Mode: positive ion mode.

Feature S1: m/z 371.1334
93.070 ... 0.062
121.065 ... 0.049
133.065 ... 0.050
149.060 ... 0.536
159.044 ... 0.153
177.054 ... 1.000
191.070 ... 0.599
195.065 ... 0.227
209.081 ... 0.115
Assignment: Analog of Dehydrologanin (COC(=O)C1=COC(OC2OC(CO)C(O)C(O)C2O)C2C(C)C(=O)CC12); mass difference -18.0106, -H2O. That gives C17H23O9+. The scaffold is a hypothesis. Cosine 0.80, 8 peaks. RT = 3.0 min.
Peak assignments: m/z 121.065 C8H9O+ | m/z 133.065 C9H9O+ | m/z 149.060 C9H9O2+ | m/z 159.044 C10H7O2+ | m/z 177.054 C10H9O3+ (loss of C7H14O6) | m/z 191.070 C11H11O3+ (loss of C6H12O6) | m/z 195.065 C10H11O4+ (loss of C7H12O5) | m/z 209.081 C11H13O4+ (loss of C6H10O5)

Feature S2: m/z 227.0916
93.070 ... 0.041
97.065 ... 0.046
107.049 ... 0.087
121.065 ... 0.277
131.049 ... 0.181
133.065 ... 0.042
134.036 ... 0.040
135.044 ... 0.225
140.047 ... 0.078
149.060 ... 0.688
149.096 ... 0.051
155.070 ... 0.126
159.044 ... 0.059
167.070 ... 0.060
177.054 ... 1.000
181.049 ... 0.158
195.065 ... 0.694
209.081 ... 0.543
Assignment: C11H15O5+; most likely C11H14O5 as [M+H]+. No structure assigned. Class: Prenol lipids. Confidence 0.98. RT = 3.1 min.
Chance of each structure for C11H14O5 [M+H]+: Genipin, COC(=O)C1=COC(O)C2C(CO)=CCC12, p=30% | COC1OC=C(C(=O)O)C2CC=C(CO)C12, p=6% | COC(=O)C1=COC(O)C2C(C)C(=O)CC12 (in silico), p=5% | COC(=O)C1=COC2(O)OCC3CCC1C32, p=5% | COC(=O)C1=COC2OCC3C(O)CC1C23, p=5% | other, p=49%
Peak assignments: m/z 93.070 C7H9+ (loss of C4H6O5) | m/z 97.065 C6H9O+ (loss of C5H6O4) | m/z 107.049 C7H7O+ (loss of C4H8O4) | m/z 121.065 C8H9O+ (loss of C3H6O4) | m/z 131.049 C9H7O+ (loss of C2H8O4) | m/z 133.065 C9H9O+ (loss of C2H6O4) | m/z 135.044 C8H7O2+ (loss of C3H8O3) | m/z 149.060 C9H9O2+ (loss of C2H6O3) | m/z 149.096 C10H13O+ (loss of CH2O4) | m/z 155.070 C8H11O3+ (loss of C3H4O2) | m/z 159.044 C10H7O2+ (loss of CH8O3) | m/z 167.070 C9H11O3+ (loss of C2H4O2) | m/z 177.054 C10H9O3+ (loss of CH6O2) | m/z 181.049 C9H9O4+ (loss of C2H6O) | m/z 195.065 C10H11O4+ (loss of CH4O) | m/z 209.081 C11H13O4+ (loss of H2O)

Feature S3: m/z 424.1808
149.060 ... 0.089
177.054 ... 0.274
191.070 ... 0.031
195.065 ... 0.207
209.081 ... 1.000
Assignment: C17H30NO11+; most likely C17H26O11 as [M+NH4]+. No structure assigned. Class: Prenol lipids. Confidence 0.99. RT = 3.1 min.
Chance of each structure for C17H26O11 [M+NH4]+: Ipolamiide, COC(=O)C1=COC(OC2OC(CO)C(O)C(O)C2O)C2C(C)(O)CCC12O, p=29% | 5,9-epi-penstemoside, COC(=O)C1=COC(OC2OC(CO)C(O)C(O)C2O)C2C(C)CC(O)C12O, p=6% | Shanzhiside methyl ester, COC(=O)C1=COC(OC2OC(CO)C(O)C(O)C2O)C2C1C(O)CC2(C)O, p=6% | other, p=59%
Peak assignments: m/z 149.060 C9H9O2+ | m/z 177.054 C10H9O3+ | m/z 195.065 C10H11O4+ | m/z 209.081 C11H13O4+

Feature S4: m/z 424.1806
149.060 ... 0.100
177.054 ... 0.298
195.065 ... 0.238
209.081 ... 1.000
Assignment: C17H30NO11+; most likely C17H26O11 as [M+NH4]+. No structure assigned. Class: Prenol lipids. Confidence 0.99. RT = 3.0 min.
Chance of each structure for C17H26O11 [M+NH4]+: Ipolamiide, COC(=O)C1=COC(OC2OC(CO)C(O)C(O)C2O)C2C(C)(O)CCC12O, p=29% | 5,9-epi-penstemoside, COC(=O)C1=COC(OC2OC(CO)C(O)C(O)C2O)C2C(C)CC(O)C12O, p=6% | Shanzhiside methyl ester, COC(=O)C1=COC(OC2OC(CO)C(O)C(O)C2O)C2C1C(O)CC2(C)O, p=6% | other, p=59%
Peak assignments: m/z 149.060 C9H9O2+ | m/z 177.054 C10H9O3+ | m/z 195.065 C10H11O4+ | m/z 209.081 C11H13O4+

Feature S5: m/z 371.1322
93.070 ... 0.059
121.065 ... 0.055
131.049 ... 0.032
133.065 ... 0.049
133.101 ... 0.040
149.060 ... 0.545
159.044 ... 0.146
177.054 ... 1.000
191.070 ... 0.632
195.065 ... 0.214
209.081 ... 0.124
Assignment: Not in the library, but it fragments like Dehydrologanin (COC(=O)C1=COC(OC2OC(CO)C(O)C(O)C2O)C2C(C)C(=O)CC12) offset by -18.0106 = -H2O. That gives C17H23O9+. The link is tentative. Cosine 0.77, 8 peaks. RT = 3.2 min.
Peak assignments: m/z 121.065 C8H9O+ | m/z 131.049 C9H7O+ | m/z 133.065 C9H9O+ | m/z 149.060 C9H9O2+ | m/z 159.044 C10H7O2+ | m/z 177.054 C10H9O3+ (loss of C7H14O6) | m/z 191.070 C11H11O3+ (loss of C6H12O6) | m/z 195.065 C10H11O4+ (loss of C7H12O5) | m/z 209.081 C11H13O4+ (loss of C6H10O5)

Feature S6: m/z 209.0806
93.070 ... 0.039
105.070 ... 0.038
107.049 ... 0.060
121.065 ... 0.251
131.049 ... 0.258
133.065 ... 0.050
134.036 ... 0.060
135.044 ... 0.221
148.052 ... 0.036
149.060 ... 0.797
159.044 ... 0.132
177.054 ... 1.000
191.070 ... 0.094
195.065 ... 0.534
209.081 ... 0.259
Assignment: The ion is C11H13O4+. May be an in-source fragment. Confidence 1.00. RT = 3.1 min.
Peak assignments: m/z 107.049 C7H7O+ (loss of C4H6O3) | m/z 121.065 C8H9O+ (loss of C3H4O3) | m/z 131.049 C9H7O+ (loss of C2H6O3) | m/z 133.065 C9H9O+ (loss of C2H4O3) | m/z 135.044 C8H7O2+ (loss of C3H6O2) | m/z 149.060 C9H9O2+ (loss of C2H4O2) | m/z 159.044 C10H7O2+ (loss of CH6O2) | m/z 177.054 C10H9O3+ (loss of CH4O) | m/z 191.070 C11H11O3+ (loss of H2O) | m/z 195.065 C10H11O4+ (loss of CH2) | m/z 209.081 C11H13O4+ precursor

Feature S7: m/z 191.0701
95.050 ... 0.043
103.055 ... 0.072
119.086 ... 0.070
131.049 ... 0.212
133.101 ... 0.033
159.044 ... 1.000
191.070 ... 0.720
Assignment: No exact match. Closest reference: Sinapyl alcohol, COc1cc(C=CCO)cc(OC)c1O ([M+H-H2O]+ 193.0859), shifted by -2.0157 (-H2). Ion formula C11H11O3+. Treat the relationship as a lead only. RT = 3.1 min.
Peak assignments: m/z 95.050 C6H7O+ (loss of C5H4O2) | m/z 103.055 C8H7+ (loss of C3H4O3) | m/z 119.086 C9H11+ (loss of C2O3) | m/z 131.049 C9H7O+ (loss of C2H4O2) | m/z 159.044 C10H7O2+ (loss of CH4O) | m/z 191.070 C11H11O3+ precursor

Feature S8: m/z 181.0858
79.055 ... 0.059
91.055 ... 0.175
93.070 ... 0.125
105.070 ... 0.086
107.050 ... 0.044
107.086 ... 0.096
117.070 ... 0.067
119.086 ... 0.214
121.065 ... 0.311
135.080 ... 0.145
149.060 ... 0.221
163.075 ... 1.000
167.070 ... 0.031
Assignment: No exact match. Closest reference: 5-(3,4-Dihydroxybenzyl)-4,5-dihydrofuran-2(3H)-one, O=C1CCC(Cc2ccc(O)c(O)c2)O1 ([M+H]+ 209.0808), shifted by -27.9949 (-CO). That gives C10H12O3 ([M+H]+). The formula is firmer than the structure. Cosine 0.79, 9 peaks. RT = 3.0 min.
Peak assignments: m/z 79.055 C6H7+ (loss of C4H6O3) | m/z 93.070 C7H9+ (loss of C3H4O3) | m/z 105.070 C8H9+ (loss of C2H4O3) | m/z 107.050 C7H7O+ (loss of C3H6O2) | m/z 107.086 C8H11+ (loss of C2H2O3) | m/z 121.065 C8H9O+ (loss of C2H4O2) | m/z 135.080 C9H11O+ (loss of CH2O2) | m/z 149.060 C9H9O2+ (loss of CH4O) | m/z 163.075 C10H11O2+ (loss of H2O)

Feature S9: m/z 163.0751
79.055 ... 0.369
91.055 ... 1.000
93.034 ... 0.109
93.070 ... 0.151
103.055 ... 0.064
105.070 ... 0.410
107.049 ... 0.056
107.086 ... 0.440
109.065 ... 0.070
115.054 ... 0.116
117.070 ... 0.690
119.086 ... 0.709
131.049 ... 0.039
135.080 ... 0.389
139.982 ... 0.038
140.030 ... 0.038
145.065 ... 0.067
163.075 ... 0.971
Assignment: The ion is C10H11O2+. Confidence 1.00. RT = 3.1 min.
Peak assignments: m/z 79.055 C6H7+ (loss of C4H4O2) | m/z 91.055 C7H7+ (loss of C3H4O2) | m/z 93.034 C6H5O+ (loss of C4H6O) | m/z 93.070 C7H9+ (loss of C3H2O2) | m/z 103.055 C8H7+ (loss of C2H4O2) | m/z 105.070 C8H9+ (loss of C2H2O2) | m/z 107.049 C7H7O+ (loss of C3H4O) | m/z 107.086 C8H11+ (loss of C2O2) | m/z 109.065 C7H9O+ (loss of C3H2O) | m/z 115.054 C9H7+ (loss of CH4O2) | m/z 117.070 C9H9+ (loss of CH2O2) | m/z 119.086 C9H11+ (loss of CO2) | m/z 135.080 C9H11O+ (loss of CO) | m/z 145.065 C10H9O+ (loss of H2O) | m/z 163.075 C10H11O2+ precursor

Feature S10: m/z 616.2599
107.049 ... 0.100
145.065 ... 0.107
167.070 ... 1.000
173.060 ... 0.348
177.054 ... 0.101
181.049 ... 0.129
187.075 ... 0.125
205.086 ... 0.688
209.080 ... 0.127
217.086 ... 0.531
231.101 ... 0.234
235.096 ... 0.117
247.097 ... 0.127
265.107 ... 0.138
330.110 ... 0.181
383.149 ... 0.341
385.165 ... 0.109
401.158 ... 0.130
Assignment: C28H42NO14+; most likely C28H38O14 as [M+NH4]+. No structure assigned. Class: Lignan glycosides. Confidence 0.98. RT = 3.0 min.
Peak assignments: m/z 107.049 C7H7O+ | m/z 145.065 C10H9O+ | m/z 167.070 C9H11O3+ | m/z 173.060 C11H9O2+ | m/z 177.054 C10H9O3+ | m/z 181.049 C9H9O4+ | m/z 187.075 C12H11O2+ | m/z 205.086 C12H13O3+ | m/z 209.080 C11H13O4+ | m/z 217.086 C13H13O3+ | m/z 231.101 C14H15O3+ | m/z 235.096 C13H15O4+ | m/z 247.097 C14H15O4+ | m/z 265.107 C14H17O5+ | m/z 330.110 C18H18O6+•

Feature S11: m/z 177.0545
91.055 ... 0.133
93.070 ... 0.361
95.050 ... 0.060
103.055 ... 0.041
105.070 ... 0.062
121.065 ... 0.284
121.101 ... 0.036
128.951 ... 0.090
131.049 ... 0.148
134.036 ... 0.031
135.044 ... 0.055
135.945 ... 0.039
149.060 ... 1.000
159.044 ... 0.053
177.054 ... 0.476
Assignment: The ion is C10H9O3+. Class: Benzofurans. Confidence 1.00. RT = 3.1 min.
Peak assignments: m/z 91.055 C7H7+ (loss of C3H2O3) | m/z 93.070 C7H9+ (loss of C3O3) | m/z 95.050 C6H7O+ (loss of C4H2O2) | m/z 103.055 C8H7+ (loss of C2H2O3) | m/z 105.070 C8H9+ (loss of C2O3) | m/z 121.065 C8H9O+ (loss of C2O2) | m/z 131.049 C9H7O+ (loss of CH2O2) | m/z 135.044 C8H7O2+ (loss of C2H2O) | m/z 149.060 C9H9O2+ (loss of CO) | m/z 159.044 C10H7O2+ (loss of H2O) | m/z 177.054 C10H9O3+ precursor

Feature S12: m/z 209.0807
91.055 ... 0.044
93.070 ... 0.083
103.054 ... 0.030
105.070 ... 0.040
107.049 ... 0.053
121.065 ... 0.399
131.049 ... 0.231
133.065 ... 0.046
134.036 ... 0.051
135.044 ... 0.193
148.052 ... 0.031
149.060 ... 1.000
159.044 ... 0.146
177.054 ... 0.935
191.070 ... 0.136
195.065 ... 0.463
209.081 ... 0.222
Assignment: The ion is C11H13O4+. May be an in-source fragment. Confidence 1.00. RT = 3.2 min.
Peak assignments: m/z 91.055 C7H7+ (loss of C4H6O4) | m/z 93.070 C7H9+ (loss of C4H4O4) | m/z 105.070 C8H9+ (loss of C3H4O4) | m/z 107.049 C7H7O+ (loss of C4H6O3) | m/z 121.065 C8H9O+ (loss of C3H4O3) | m/z 131.049 C9H7O+ (loss of C2H6O3) | m/z 133.065 C9H9O+ (loss of C2H4O3) | m/z 135.044 C8H7O2+ (loss of C3H6O2) | m/z 149.060 C9H9O2+ (loss of C2H4O2) | m/z 159.044 C10H7O2+ (loss of CH6O2) | m/z 177.054 C10H9O3+ (loss of CH4O) | m/z 191.070 C11H11O3+ (loss of H2O) | m/z 195.065 C10H11O4+ (loss of CH2) | m/z 209.081 C11H13O4+ precursor

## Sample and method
Sample origin: Stachytarpheta cayennensis
MS platform: Q Exactive
Latitude and longitude as deposited: 21.62 N, 158.01 W
Method: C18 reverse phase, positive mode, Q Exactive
Extract: methanol-water (4:1)
Material: plant
Study: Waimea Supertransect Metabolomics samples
